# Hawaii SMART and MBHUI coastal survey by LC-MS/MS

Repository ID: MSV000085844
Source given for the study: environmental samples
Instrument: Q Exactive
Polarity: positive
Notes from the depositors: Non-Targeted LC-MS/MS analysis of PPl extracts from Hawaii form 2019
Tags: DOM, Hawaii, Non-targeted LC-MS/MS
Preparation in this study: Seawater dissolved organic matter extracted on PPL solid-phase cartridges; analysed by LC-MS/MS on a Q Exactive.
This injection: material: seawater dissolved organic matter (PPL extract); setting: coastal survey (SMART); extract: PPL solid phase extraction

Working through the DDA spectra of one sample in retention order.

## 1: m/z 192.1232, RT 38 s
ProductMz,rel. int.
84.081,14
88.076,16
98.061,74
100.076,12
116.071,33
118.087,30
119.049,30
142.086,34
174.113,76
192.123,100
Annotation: Ion C8H18NO4+, likely [M+H]+ of C8H17NO4; structure open. (p = 0.90).
Peaks: m/z 192.123 precursor; m/z 174.113 C8H16NO3+ (H2O lost); m/z 142.086 C7H12NO2+ (CH6O2 lost); m/z 118.087 C5H12NO2+ (C3H6O2 lost); m/z 116.071 C5H10NO2+ (C3H8O2 lost); m/z 100.076 C5H10NO+ (C3H8O3 lost); m/z 98.061 C5H8NO+ (C3H10O3 lost); m/z 88.076 C4H10NO+; m/z 84.081 C5H10N+

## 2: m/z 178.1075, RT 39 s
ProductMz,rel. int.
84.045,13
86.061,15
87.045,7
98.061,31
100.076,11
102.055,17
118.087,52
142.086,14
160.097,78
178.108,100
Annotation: Ion C7H16NO4+, likely [M+H]+ of C7H15NO4; structure open. (p = 0.90).
Peaks: m/z 178.108 precursor; m/z 160.097 C7H14NO3+ (H2O lost); m/z 142.086 C7H12NO2+ (2 H2O lost); m/z 118.087 C5H12NO2+ (C2H4O2 lost); m/z 102.055 C4H8NO2+ (C3H8O2 lost); m/z 100.076 C5H10NO+ (C2H6O3 lost); m/z 98.061 C5H8NO+ (C2H8O3 lost); m/z 87.045 C4H7O2+ (C3H9NO2 lost); m/z 86.061 C4H8NO+ (C3H8O3 lost); m/z 84.045 C4H6NO+ (C3H10O3 lost)

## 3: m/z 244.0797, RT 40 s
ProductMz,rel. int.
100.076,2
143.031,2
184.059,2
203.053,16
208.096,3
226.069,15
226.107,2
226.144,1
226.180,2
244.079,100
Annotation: Ion C8H15NNaO6+, likely [M+Na]+ of C8H15NO6; structure open. Likely class: Organooxygen compounds. (p = 0.93).
Peaks: m/z 244.079 precursor; m/z 226.069 C8H13NNaO5+ (H2O lost); m/z 203.053 C6H12NaO6+ (C2H3N lost); m/z 184.059 C6H11NNaO4+ (C2H4O2 lost); m/z 143.031 C4H8NaO4+; m/z 100.076 C5H10NO+
Possible structures for C8H15NO6 [M+Na]+ (probability): 15% N#CCC(O)C(O)C(O)C(O)C(O)CO (in silico); 13% N-Acetyl-D-Mannosamine, CC(=O)NC(C=O)C(O)C(O)C(O)CO; 6% N-acetylglucosamine, CC(=O)NC1C(O)OC(CO)C(O)C1O; 66% something else

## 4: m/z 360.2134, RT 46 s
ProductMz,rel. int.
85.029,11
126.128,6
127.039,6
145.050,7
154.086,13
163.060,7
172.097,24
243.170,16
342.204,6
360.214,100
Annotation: Ion formula C16H30N3O6+; adduct and structure open. (p = 0.99).
Peaks: m/z 360.214 precursor; m/z 342.204 C16H28N3O5+ (H2O lost); m/z 243.170 C12H23N2O3+; m/z 172.097 C8H14NO3+; m/z 163.060 C6H11O5+; m/z 154.086 C8H12NO2+; m/z 145.050 C6H9O4+; m/z 127.039 C6H7O3+; m/z 126.128 C8H16N+; m/z 85.029 C4H5O2+

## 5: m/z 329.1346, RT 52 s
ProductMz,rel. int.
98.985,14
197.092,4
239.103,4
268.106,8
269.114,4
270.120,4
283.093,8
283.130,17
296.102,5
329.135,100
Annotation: Ion C14H21N2O7+, likely [M+H]+ of C14H20N2O7; structure open. (p = 0.92).
Peaks: m/z 329.135 precursor; m/z 296.102 C13H16N2O6+•; m/z 283.130 C13H19N2O5+ (CH2O2 lost); m/z 283.093 C12H15N2O6+ (C2H6O lost); m/z 269.114 C12H17N2O5+ (C2H4O2 lost); m/z 268.106 C12H16N2O5+•; m/z 239.103 C11H15N2O4+ (C3H6O3 lost); m/z 197.092 C9H13N2O3+
Possible structures for C14H20N2O7 [M+H]+ (probability): 29% CC=C(NC1=C(OC)C(=NCC(=O)O)CC(O)(CO)C1)C(=O)O; 10% COC1=C(NCC(=O)O)CC(=CO)C=C1NC(C(=O)O)C(C)O; 61% something else

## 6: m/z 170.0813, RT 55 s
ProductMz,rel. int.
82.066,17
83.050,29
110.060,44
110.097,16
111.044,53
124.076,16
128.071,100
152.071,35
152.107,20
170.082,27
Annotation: Ion formula C8H12NO3+; adduct and structure open. (p = 1.00).
Peaks: m/z 170.082 precursor; m/z 152.071 C8H10NO2+ (H2O lost); m/z 128.071 C6H10NO2+ (C2H2O lost); m/z 124.076 C7H10NO+ (CH2O2 lost); m/z 111.044 C6H7O2+ (C2H5NO lost); m/z 110.060 C6H8NO+ (C2H4O2 lost); m/z 83.050 C5H7O+ (C3H5NO2 lost); m/z 82.066 C5H8N+ (C3H4O3 lost)

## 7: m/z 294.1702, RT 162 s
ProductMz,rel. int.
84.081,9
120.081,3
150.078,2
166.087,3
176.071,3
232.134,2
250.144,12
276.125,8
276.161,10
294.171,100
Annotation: Ion formula C16H24NO4+; adduct and structure open. (p = 0.97).
Peaks: m/z 294.171 precursor; m/z 276.161 C16H22NO3+ (H2O lost); m/z 250.144 C14H20NO3+ (C2H4O lost); m/z 232.134 C14H18NO2+ (C2H6O2 lost); m/z 176.071 C10H10NO2+; m/z 166.087 C9H12NO2+; m/z 120.081 C8H10N+; m/z 84.081 C5H10N+

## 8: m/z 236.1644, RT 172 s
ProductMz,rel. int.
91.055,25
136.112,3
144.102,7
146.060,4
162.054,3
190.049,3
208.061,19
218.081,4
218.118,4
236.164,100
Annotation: Ion formula C14H22NO2+; adduct and structure open. (p = 1.00).
Peaks: m/z 236.164 precursor; m/z 144.102 C7H14NO2+ (C7H8 lost); m/z 136.112 C9H14N+; m/z 91.055 C7H7+
Possible structures for C14H21NO2 [M+H]+ (probability): 18% 5-(1-phenylpropan-2-ylamino)pentanoic acid, CC(Cc1ccccc1)NCCCCC(=O)O; 4% 3-methyl-2-(1-phenylpropan-2-ylamino)butanoic acid, CC(Cc1ccccc1)NC(C(=O)O)C(C)C; 78% something else

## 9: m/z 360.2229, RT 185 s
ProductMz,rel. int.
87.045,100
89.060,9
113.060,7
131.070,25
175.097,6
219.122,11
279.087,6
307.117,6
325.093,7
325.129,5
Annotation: Ion formula C14H34NO9+; adduct and structure open. This ion alone may not settle the call. (p = 0.91).
Peaks: m/z 175.097 C8H15O4+; m/z 131.070 C6H11O3+; m/z 113.060 C6H9O2+; m/z 89.060 C4H9O2+; m/z 87.045 C4H7O2+

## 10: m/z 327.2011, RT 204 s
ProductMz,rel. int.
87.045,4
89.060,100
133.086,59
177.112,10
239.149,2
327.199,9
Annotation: Ion formula C14H31O8+; adduct and structure open. (p = 1.00).
Peaks: m/z 327.199 precursor; m/z 177.112 C8H17O4+; m/z 133.086 C6H13O3+; m/z 89.060 C4H9O2+

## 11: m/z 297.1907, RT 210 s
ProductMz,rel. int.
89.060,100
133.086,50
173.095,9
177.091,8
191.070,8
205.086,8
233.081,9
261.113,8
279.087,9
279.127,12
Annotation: Ion formula C13H29O7+; adduct and structure open. This ion alone may not settle the call. (p = 0.94).
Peaks: m/z 133.086 C6H13O3+; m/z 89.060 C4H9O2+

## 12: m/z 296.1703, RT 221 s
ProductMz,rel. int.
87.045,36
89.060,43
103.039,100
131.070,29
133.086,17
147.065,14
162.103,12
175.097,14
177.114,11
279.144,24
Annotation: Unassigned.

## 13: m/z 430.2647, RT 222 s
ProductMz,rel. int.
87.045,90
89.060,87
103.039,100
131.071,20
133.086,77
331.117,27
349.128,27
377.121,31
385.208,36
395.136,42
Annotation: Ion C18H40NO10+, likely [M+NH4]+ of C18H36O10; structure open. (p = 0.96).
Peaks: m/z 385.208 C16H33O10+ (C2H7N lost); m/z 133.086 C6H13O3+; m/z 131.071 C6H11O3+; m/z 103.039 C4H7O3+; m/z 89.060 C4H9O2+; m/z 87.045 C4H7O2+

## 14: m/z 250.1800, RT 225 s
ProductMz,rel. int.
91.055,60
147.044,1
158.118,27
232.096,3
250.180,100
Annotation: Ion C15H24NO2+, likely [M]+ of C15H24NO2; structure open. (p = 0.91).
Peaks: m/z 250.180 precursor; m/z 158.118 C8H16NO2+ (C7H8 lost); m/z 91.055 C7H7+
Possible structures (probability): 21% C[N+](C)(CCCCCC(=O)O)Cc1ccccc1 as [M]+ (in silico); 3% 8-(benzylamino)octanoic acid, O=C(O)CCCCCCCNCc1ccccc1 as [M+H]+; 76% something else

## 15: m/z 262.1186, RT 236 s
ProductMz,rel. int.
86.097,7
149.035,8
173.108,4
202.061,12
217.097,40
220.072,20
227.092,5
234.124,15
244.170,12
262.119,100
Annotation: Formula C13H15N3O3, ion [M+H]+. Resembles Imazapyr (CC(C)C1(C)N=C(c2ncccc2C(=O)O)NC1=O) but not peak for peak; possibly an isomer.
Peaks: m/z 262.119 precursor; m/z 234.124 C12H16N3O2+ (CO lost); m/z 220.072 C10H10N3O3+ (C3H6 lost); m/z 217.097 C12H13N2O2+ (CH3NO lost); m/z 202.061 C10H8N3O2+ (C3H8O lost); m/z 173.108 C11H13N2+ (C2H3NO3 lost); m/z 149.035 C7H5N2O2+; m/z 86.097 C5H12N+

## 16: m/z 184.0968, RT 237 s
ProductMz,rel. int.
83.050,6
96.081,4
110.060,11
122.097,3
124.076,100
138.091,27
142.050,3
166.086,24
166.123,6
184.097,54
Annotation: Ion formula C9H14NO3+; adduct and structure open. (p = 1.00).
Peaks: m/z 184.097 precursor; m/z 166.086 C9H12NO2+ (H2O lost); m/z 138.091 C8H12NO+ (CH2O2 lost); m/z 124.076 C7H10NO+ (C2H4O2 lost); m/z 110.060 C6H8NO+ (C3H6O2 lost); m/z 96.081 C6H10N+ (C3H4O3 lost); m/z 83.050 C5H7O+

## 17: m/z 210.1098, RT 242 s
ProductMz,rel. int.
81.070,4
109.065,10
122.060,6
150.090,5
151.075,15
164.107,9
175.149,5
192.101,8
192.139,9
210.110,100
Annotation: Ion C9H17NNaO3+, likely [M+Na]+ of C9H17NO3; structure open. This ion alone may not settle the call. (p = 0.91).
Peaks: m/z 210.110 precursor; m/z 192.101 C9H15NNaO2+ (H2O lost); m/z 151.075 C9H11O2+ (H6NNaO lost); m/z 150.090 C7H13NNaO+ (C2H4O2 lost); m/z 122.060 C7H8NO+ (C2H9NaO2 lost); m/z 109.065 C7H9O+; m/z 81.070 C6H9+

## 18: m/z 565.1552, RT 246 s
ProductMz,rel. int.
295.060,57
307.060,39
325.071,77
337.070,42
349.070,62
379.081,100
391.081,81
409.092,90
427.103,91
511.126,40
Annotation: [M+H]+, C26H28O14, O=c1cc(-c2ccc(O)cc2)oc2c(C3OC(CO)C(O)C(O)C3O)c(O)c(C3OCC(O)C(O)C3O)c(O)c12, Isoschaftoside [level 2] Could also be Schaftoside (O=c1cc(-c2ccc(O)cc2)oc2c(C3OCC(O)C(O)C3O)c(O)c(C3OC(CO)C(O)C(O)C3O)c(O)c12).
Peaks: m/z 511.126 C26H23O11+ (3 H2O lost); m/z 427.103 C22H19O9+; m/z 325.071 C18H13O6+; m/z 307.060 C18H11O5+; m/z 295.060 C17H11O5+

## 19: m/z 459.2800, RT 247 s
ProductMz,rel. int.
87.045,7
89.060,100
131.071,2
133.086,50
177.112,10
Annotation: Ion formula C20H43O11+; adduct and structure open. Likely class: Organooxygen compounds. (p = 0.99).
Peaks: m/z 177.112 C8H17O4+; m/z 133.086 C6H13O3+; m/z 89.060 C4H9O2+; m/z 87.045 C4H7O2+

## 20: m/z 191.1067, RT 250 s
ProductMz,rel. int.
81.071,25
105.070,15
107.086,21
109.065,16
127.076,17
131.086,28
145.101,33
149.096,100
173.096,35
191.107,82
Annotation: Ion formula C12H15O2+; adduct and structure open. May be an in-source fragment. (p = 1.00).
Peaks: m/z 191.107 precursor; m/z 173.096 C12H13O+ (H2O lost); m/z 149.096 C10H13O+ (C2H2O lost); m/z 145.101 C11H13+ (CH2O2 lost); m/z 131.086 C10H11+ (C2H4O2 lost); m/z 127.076 C7H11O2+ (C5H4 lost); m/z 109.065 C7H9O+ (C5H6O lost); m/z 107.086 C8H11+ (C4H4O2 lost); m/z 105.070 C8H9+ (C4H6O2 lost); m/z 81.071 C6H9+

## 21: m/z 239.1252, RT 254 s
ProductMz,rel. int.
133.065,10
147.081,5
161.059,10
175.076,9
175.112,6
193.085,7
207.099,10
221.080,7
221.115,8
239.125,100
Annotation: Ion C11H20NaO4+, likely [M+Na]+ of C11H20O4; structure open. (p = 0.94).
Peaks: m/z 239.125 precursor; m/z 221.115 C11H18NaO3+ (H2O lost); m/z 207.099 C10H16NaO3+ (CH4O lost); m/z 147.081 C10H11O+ (CH9NaO3 lost); m/z 133.065 C9H9O+

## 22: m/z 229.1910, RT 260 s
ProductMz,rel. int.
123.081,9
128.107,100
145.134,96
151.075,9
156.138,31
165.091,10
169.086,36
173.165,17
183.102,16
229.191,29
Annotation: Ion C12H25N2O2+, likely [M+H]+ of C12H24N2O2; structure open. (p = 0.97).
Peaks: m/z 229.191 precursor; m/z 173.165 C9H21N2O+ (C3H4O lost); m/z 156.138 C9H18NO+ (C3H7NO lost); m/z 145.134 C7H17N2O+ (C5H8O lost); m/z 128.107 C7H14NO+; m/z 123.081 C8H11O+

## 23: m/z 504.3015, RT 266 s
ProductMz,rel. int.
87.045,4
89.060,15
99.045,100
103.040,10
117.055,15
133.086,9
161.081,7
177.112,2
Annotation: Ion C21H46NO12+, likely [M+NH4]+ of C21H42O12; structure open. Likely class: Carboxylic acids and derivatives. (p = 0.94).
Peaks: m/z 161.081 C7H13O4+; m/z 133.086 C6H13O3+; m/z 117.055 C5H9O3+; m/z 103.040 C4H7O3+; m/z 99.045 C5H7O2+; m/z 89.060 C4H9O2+
Possible structures for C21H42O12 [M+NH4]+ (probability): 26% O=C(O)CCOCCOCCOCCOCCOCCOCCOCCOCCOCCO; 7% O=C(CCOCCOCCOCCOCCOCCOCCOCCOCCO)OCCO (in silico); 67% something else

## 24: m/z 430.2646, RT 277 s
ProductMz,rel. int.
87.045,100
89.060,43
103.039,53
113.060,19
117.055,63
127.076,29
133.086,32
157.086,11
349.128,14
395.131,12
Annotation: Ion C18H40NO10+, likely [M+NH4]+ of C18H36O10; structure open. (p = 0.97).
Peaks: m/z 157.086 C8H13O3+; m/z 133.086 C6H13O3+; m/z 127.076 C7H11O2+; m/z 117.055 C5H9O3+; m/z 113.060 C6H9O2+; m/z 103.039 C4H7O3+; m/z 89.060 C4H9O2+; m/z 87.045 C4H7O2+

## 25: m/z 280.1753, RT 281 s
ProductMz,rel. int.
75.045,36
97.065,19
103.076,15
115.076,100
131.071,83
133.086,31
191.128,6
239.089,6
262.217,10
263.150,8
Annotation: Ion C12H26NO6+, likely [M+NH4]+ of C12H22O6; structure open. (p = 0.99).
Peaks: m/z 263.150 C12H23O6+ (NH3 lost); m/z 191.128 C9H19O4+ (C3H7NO2 lost); m/z 133.086 C6H13O3+; m/z 131.071 C6H11O3+; m/z 115.076 C6H11O2+; m/z 103.076 C5H11O2+; m/z 97.065 C6H9O+; m/z 75.045 C3H7O2+

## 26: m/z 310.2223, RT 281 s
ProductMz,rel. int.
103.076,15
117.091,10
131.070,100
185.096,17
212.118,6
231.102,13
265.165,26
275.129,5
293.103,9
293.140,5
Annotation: Ion formula C14H32NO6+; adduct and structure open. (p = 0.99).
Peaks: m/z 265.165 C12H25O6+ (C2H7N lost); m/z 131.070 C6H11O3+; m/z 117.091 C6H13O2+; m/z 103.076 C5H11O2+

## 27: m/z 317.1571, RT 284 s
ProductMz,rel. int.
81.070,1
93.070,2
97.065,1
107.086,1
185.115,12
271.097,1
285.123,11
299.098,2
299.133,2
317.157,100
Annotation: Ion formula C13H26NaO7+; adduct and structure open. This ion alone may not settle the call. (p = 0.93).
Peaks: m/z 317.157 precursor; m/z 185.115 C8H18NaO3+; m/z 107.086 C8H11+; m/z 97.065 C6H9O+; m/z 93.070 C7H9+; m/z 81.070 C6H9+

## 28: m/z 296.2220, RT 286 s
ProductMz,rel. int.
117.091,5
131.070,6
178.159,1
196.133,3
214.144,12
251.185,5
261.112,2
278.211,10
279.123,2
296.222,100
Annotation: Ion formula C17H30NO3+; adduct and structure open. (p = 0.99).
Peaks: m/z 296.222 precursor; m/z 278.211 C17H28NO2+ (H2O lost); m/z 214.144 C11H20NO3+ (C6H10 lost); m/z 196.133 C11H18NO2+; m/z 178.159 C12H20N+; m/z 131.070 C6H11O3+; m/z 117.091 C6H13O2+

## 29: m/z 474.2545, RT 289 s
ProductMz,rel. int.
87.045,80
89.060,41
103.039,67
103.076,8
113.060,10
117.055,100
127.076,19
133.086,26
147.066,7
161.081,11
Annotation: Ion C19H40NO12+, likely [M+NH4]+ of C19H36O12; structure open. (p = 0.92).
Peaks: m/z 161.081 C7H13O4+; m/z 147.066 C6H11O4+; m/z 133.086 C6H13O3+; m/z 127.076 C7H11O2+; m/z 117.055 C5H9O3+; m/z 113.060 C6H9O2+; m/z 103.076 C5H11O2+; m/z 103.039 C4H7O3+; m/z 89.060 C4H9O2+; m/z 87.045 C4H7O2+
Possible structures for C19H36O12 [M+NH4]+ (probability): 46% COC(=O)COCCOCCOCCOCCOCCOCCOCCOCC(=O)O; 54% something else

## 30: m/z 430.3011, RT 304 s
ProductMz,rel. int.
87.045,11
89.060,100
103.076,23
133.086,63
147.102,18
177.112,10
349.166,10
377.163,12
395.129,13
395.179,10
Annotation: Ion C19H44NO9+, likely [M+NH4]+ of C19H40O9; structure open. (p = 0.96).
Peaks: m/z 177.112 C8H17O4+; m/z 147.102 C7H15O3+; m/z 133.086 C6H13O3+; m/z 103.076 C5H11O2+; m/z 89.060 C4H9O2+; m/z 87.045 C4H7O2+
